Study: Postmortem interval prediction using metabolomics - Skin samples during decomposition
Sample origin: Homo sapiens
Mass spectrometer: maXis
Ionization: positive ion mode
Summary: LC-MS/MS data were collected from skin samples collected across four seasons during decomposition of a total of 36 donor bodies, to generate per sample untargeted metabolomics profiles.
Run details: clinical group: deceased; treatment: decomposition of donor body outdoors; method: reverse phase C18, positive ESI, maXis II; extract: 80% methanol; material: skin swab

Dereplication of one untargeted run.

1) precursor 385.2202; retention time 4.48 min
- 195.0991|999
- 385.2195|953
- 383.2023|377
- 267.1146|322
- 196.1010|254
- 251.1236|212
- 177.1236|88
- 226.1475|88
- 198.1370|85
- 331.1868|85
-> Peaks explained: 198.1370 C8H16N5O+, 195.0991 C7H11N6O+. Formula only (level 4): ion C17H25N10O+; adduct uncertain.

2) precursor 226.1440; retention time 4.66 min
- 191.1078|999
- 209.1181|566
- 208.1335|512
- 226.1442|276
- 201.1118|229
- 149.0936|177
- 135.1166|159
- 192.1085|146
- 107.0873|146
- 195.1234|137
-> Fragment formulas: 209.1181 C12H17O3+, 208.1335 C12H18NO2+, 191.1078 C12H15O2+, 135.1166 C10H15+, 107.0873 C8H11+. The ion is C12H20NO3+. Confidence 0.92.

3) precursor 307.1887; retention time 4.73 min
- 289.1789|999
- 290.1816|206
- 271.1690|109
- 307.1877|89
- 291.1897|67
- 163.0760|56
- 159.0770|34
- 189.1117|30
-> Fragments: 289.1789 C18H25O3+, 271.1690 C18H23O2+. The ion is C18H27O4+. Confidence 0.96.

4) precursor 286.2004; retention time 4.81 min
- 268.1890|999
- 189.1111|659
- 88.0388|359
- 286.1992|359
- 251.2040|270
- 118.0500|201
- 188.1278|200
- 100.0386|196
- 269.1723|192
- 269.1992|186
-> Peaks explained: 268.1890 C15H26NO3+, 189.1111 C9H17O4+. The ion is C15H28NO4+. Confidence 0.95.

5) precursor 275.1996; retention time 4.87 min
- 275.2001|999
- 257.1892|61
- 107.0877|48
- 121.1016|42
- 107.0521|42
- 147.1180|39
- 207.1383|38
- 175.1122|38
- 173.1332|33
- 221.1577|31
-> Fragment formulas: 257.1892 C18H25O+, 147.1180 C11H15+, 121.1016 C9H13+. The ion is C18H27O2+. Confidence 0.99.
